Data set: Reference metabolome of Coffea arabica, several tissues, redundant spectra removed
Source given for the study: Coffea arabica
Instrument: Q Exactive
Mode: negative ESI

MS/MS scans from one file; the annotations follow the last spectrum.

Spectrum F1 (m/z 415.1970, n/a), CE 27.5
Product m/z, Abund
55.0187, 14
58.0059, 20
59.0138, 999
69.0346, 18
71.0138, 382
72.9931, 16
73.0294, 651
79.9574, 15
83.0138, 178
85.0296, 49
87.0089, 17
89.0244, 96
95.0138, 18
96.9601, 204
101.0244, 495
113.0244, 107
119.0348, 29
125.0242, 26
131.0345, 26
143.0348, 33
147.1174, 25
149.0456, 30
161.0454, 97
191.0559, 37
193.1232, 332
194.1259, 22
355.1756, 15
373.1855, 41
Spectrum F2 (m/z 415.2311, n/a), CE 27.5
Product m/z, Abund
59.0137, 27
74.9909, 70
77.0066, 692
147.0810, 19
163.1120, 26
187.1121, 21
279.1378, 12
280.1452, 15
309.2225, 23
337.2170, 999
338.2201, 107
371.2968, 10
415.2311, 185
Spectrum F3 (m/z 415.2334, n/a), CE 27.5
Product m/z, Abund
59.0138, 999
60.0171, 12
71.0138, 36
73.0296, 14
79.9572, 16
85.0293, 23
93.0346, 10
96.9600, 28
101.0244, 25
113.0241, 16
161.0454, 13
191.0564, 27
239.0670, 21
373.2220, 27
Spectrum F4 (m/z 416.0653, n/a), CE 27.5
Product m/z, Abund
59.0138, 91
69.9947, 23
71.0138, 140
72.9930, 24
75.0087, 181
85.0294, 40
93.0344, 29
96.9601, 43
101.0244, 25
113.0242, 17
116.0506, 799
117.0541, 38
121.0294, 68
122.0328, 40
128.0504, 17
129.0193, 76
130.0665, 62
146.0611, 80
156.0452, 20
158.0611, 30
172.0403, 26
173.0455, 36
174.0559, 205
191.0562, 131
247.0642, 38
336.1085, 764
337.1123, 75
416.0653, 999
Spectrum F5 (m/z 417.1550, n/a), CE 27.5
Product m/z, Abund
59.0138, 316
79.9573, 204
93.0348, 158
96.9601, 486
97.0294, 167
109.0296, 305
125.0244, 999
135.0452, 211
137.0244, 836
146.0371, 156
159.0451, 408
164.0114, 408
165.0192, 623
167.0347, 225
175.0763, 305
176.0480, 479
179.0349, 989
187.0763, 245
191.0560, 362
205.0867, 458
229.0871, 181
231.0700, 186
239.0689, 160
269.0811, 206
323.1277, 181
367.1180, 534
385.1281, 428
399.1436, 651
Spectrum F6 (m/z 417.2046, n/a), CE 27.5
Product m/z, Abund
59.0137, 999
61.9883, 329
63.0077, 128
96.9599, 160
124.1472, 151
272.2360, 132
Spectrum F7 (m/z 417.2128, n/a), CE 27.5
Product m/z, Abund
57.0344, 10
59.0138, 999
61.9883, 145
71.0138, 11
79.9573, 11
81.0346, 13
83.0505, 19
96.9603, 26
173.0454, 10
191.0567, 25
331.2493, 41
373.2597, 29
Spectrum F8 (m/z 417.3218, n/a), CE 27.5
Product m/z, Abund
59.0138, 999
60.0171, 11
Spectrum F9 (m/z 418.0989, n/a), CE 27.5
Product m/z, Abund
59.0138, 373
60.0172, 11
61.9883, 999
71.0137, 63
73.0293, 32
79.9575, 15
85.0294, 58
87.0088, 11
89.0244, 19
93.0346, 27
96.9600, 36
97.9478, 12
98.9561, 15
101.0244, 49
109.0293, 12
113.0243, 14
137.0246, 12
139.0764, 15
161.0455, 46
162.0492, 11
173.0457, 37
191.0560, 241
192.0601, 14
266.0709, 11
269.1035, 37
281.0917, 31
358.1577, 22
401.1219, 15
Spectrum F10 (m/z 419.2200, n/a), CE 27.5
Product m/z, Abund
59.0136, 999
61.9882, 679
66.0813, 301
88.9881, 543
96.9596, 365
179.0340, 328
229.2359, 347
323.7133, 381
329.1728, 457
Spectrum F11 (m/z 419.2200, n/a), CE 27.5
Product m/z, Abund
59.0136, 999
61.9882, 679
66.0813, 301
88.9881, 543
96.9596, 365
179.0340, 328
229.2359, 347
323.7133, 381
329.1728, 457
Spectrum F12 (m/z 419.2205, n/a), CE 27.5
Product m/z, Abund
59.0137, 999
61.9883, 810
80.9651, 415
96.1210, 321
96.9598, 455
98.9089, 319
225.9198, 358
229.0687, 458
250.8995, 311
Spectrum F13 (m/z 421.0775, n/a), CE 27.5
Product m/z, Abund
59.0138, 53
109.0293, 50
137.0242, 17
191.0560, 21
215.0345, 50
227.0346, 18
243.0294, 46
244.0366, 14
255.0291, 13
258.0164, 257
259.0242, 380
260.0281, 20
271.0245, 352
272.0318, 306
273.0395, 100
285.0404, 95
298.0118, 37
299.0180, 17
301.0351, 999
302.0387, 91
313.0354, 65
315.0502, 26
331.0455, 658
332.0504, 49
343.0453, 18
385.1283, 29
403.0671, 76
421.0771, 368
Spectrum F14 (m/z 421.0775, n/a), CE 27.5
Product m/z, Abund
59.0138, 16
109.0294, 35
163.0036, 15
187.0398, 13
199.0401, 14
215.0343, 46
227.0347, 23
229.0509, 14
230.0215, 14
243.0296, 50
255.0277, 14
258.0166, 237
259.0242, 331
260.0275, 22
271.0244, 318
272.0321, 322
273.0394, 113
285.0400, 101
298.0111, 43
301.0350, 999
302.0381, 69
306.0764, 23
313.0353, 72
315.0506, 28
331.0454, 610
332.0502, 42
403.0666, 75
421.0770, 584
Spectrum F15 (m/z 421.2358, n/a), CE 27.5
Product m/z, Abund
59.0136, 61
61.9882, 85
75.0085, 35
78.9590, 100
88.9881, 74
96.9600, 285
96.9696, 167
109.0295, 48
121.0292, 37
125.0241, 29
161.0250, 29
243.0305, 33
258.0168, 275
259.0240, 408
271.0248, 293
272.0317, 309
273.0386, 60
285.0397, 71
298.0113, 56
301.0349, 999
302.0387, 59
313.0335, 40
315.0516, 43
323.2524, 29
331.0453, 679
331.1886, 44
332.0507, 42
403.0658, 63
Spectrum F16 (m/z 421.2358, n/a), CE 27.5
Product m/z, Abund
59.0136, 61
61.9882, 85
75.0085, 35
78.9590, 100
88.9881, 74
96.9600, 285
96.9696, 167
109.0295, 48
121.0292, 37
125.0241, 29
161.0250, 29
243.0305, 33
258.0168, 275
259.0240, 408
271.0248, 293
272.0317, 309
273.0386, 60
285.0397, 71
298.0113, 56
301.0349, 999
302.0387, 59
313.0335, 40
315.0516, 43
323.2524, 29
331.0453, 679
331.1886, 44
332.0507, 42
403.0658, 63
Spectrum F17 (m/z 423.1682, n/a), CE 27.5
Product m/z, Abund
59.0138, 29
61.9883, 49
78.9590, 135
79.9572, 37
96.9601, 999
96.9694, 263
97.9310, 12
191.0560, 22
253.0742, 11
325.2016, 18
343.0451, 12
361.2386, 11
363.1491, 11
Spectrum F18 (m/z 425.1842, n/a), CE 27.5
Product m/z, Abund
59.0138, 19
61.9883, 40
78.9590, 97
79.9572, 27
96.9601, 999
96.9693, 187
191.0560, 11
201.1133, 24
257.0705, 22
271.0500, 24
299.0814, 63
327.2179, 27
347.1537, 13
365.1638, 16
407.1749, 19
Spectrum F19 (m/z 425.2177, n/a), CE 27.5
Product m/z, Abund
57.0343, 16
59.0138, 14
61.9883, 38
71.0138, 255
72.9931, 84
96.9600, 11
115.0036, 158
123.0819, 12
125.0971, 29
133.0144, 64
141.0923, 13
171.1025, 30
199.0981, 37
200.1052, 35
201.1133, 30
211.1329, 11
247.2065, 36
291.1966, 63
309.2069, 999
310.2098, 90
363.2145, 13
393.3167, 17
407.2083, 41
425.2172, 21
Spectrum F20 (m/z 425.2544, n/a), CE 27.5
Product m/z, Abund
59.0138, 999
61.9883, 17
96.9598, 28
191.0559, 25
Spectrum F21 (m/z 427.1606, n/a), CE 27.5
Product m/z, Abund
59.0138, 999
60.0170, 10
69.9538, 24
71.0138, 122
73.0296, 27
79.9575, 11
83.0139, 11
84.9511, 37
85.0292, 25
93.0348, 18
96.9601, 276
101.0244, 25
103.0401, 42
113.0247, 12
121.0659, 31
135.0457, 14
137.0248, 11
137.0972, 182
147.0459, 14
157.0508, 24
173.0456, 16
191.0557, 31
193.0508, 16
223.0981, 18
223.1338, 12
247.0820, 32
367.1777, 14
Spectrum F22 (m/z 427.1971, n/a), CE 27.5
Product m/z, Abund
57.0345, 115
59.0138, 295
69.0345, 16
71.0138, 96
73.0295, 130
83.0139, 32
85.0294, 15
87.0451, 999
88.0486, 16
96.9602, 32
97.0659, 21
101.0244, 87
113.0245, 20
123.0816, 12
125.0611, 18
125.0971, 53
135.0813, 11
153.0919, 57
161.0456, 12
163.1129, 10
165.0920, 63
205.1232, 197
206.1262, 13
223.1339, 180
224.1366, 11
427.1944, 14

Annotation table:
F1 (415.1970): Likely formula C20H32O9 ([M-H]-, ion C20H31O9-).
Peak formulas, by exact mass: 193.1232: C12H17O2-; 161.0454: C6H9O5-; 113.0244: C5H5O3-; 101.0244: C4H5O3-; 89.0244: C3H5O3-; 85.0296: C4H5O2-; 83.0138: C4H3O2-; 73.0294: C3H5O2-; 71.0138: C3H3O2-; 59.0138: C2H3O2-
F2 (415.2311): Composition C25H35O3S-; not identified further. Estimated probability 0.92.
Peak formulas, by exact mass: 415.2311: precursor; 337.2170: C23H29O2- (loss of C2H6OS); 77.0066: C2H5OS-; 74.9909: C2H3OS-
F3 (415.2334): Composition C21H35O8-; not identified further. Estimated probability 1.00.
Peak formulas, by exact mass: 59.0138: C2H3O2-
F4 (416.0653): C16H18NO10S- fits the precursor and fragments; [M-H]- of C16H19NO10S. Structure not assigned.
Peak formulas, by exact mass: 416.0653: precursor; 336.1085: C16H18NO7- (loss of SO3); 247.0642: C10H15O5S-; 191.0562: C7H11O6-; 174.0559: C10H8NO2-; 173.0455: C7H9O5-; 146.0611: C9H8NO-; 130.0665: C9H8N-; 129.0193: C5H5O4-; 121.0294: C7H5O2-; 116.0506: C8H6N-; 96.9601: HO4S-; 85.0294: C4H5O2-; 75.0087: C2H3O3-; 71.0138: C3H3O2-; 59.0138: C2H3O2-
F5 (417.1550): Likely formula C22H26O8 ([M-H]-, ion C22H25O8-).
Peak formulas, by exact mass: 229.0871: C14H13O3-; 205.0867: C12H13O3-; 191.0560: C7H11O6-; 187.0763: C12H11O2-; 179.0349: C9H7O4-; 176.0480: C10H8O3-•; 175.0763: C11H11O2-; 167.0347: C8H7O4-; 165.0192: C8H5O4-; 159.0451: C10H7O2-; 146.0371: C9H6O2-•; 137.0244: C7H5O3-; 135.0452: C8H7O2-; 125.0244: C6H5O3-; 109.0296: C6H5O2-; 97.0294: C5H5O2-; 93.0348: C6H5O-; 59.0138: C2H3O2-
F6 (417.2046): Unknown.
F7 (417.2128): Unassigned.
F8 (417.3218): Composition C23H45O6-; not identified further.
Peak formulas, by exact mass: 59.0138: C2H3O2-
F9 (418.0989): Level 4: C16H20NO12-.
Peak formulas, by exact mass: 191.0560: C7H11O6-; 161.0455: C6H9O5-; 101.0244: C4H5O3-; 85.0294: C4H5O2-; 71.0137: C3H3O2-; 59.0138: C2H3O2-
F10 (419.2200): Unassigned.
F11 (419.2200): Unknown.
F12 (419.2205): Unassigned.
F13 (421.0775): Neutral formula C19H18O11 ([M-H]-); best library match Mangiferin, SMILES O=c1c2cc(O)c(O)cc2oc2cc(O)c(C3OC(CO)C(O)C(O)C3O)c(O)c12. Ambiguous: Isomangiferin (O=c1c2cc(O)c(O)cc2oc2c(C3OC(CO)C(O)C(O)C3O)c(O)cc(O)c12) fits too.
Peak formulas, by exact mass: 421.0771: precursor; 403.0671: C19H15O10- (loss of H2O); 331.0455: C16H11O8- (loss of C3H6O3); 313.0354: C16H9O7-; 301.0351: C15H9O7-; 285.0404: C15H9O6-; 243.0294: C13H7O5-; 227.0346: C13H7O4-; 215.0345: C12H7O4-; 109.0293: C6H5O2-
F14 (421.0775): [M-H]-, C19H18O11, O=c1c2cc(O)c(O)cc2oc2cc(O)c(C3OC(CO)C(O)C(O)C3O)c(O)c12, Mangiferin [level 2] The isomer Isomangiferin (O=c1c2cc(O)c(O)cc2oc2c(C3OC(CO)C(O)C(O)C3O)c(O)cc(O)c12) fits about as well. Class: Organoheterocyclic compounds / Benzopyrans.
Peak formulas, by exact mass: 421.0770: precursor; 403.0666: C19H15O10- (loss of H2O); 315.0506: C16H11O7-; 313.0353: C16H9O7-; 301.0350: C15H9O7-; 285.0400: C15H9O6-; 243.0296: C13H7O5-; 229.0509: C13H9O4-; 227.0347: C13H7O4-; 199.0401: C12H7O3-; 187.0398: C11H7O3-; 109.0294: C6H5O2-
F15 (421.2358): Unknown.
F16 (421.2358): Not annotated.
F17 (423.1682): Unassigned.
F18 (425.1842): No confident match or formula.
F19 (425.2177): Likely formula C22H34O8 ([M-H]-, ion C22H33O8-). Estimated probability 0.85.
Peak formulas, by exact mass: 425.2172: precursor; 407.2083: C22H31O7- (loss of H2O); 309.2069: C18H29O4-; 291.1966: C18H27O3-; 133.0144: C4H5O5-; 115.0036: C4H3O4-; 72.9931: C2HO3-; 71.0138: C3H3O2-
F20 (425.2544): Composition C23H37O7-; not identified further. Estimated probability 0.96.
Ranked candidates for C22H36O5 [M+HCOO]-: aphidicolin-17-monoacetate, CC(=O)OCC1(O)CCC23CC1CC2CCC1C(C)(CO)C(O)CCC13C 0.14; other 0.86
Peak formulas, by exact mass: 59.0138: C2H3O2-
F21 (427.1606): Composition C20H27O10-; not identified further. Estimated probability 0.94.
Peak formulas, by exact mass: 137.0972: C9H13O-; 103.0401: C4H7O3-; 71.0138: C3H3O2-; 59.0138: C2H3O2-
F22 (427.1971): Ion C21H31O9-; neutral C21H32O9, RDBE 6; structure open.
Peak formulas, by exact mass: 427.1944: precursor; 223.1339: C13H19O3-; 205.1232: C13H17O2-; 165.0920: C10H13O2-; 153.0919: C9H13O2-; 125.0971: C8H13O-; 101.0244: C4H5O3-; 87.0451: C4H7O2-; 73.0295: C3H5O2-; 71.0138: C3H3O2-; 59.0138: C2H3O2-; 57.0345: C3H5O-
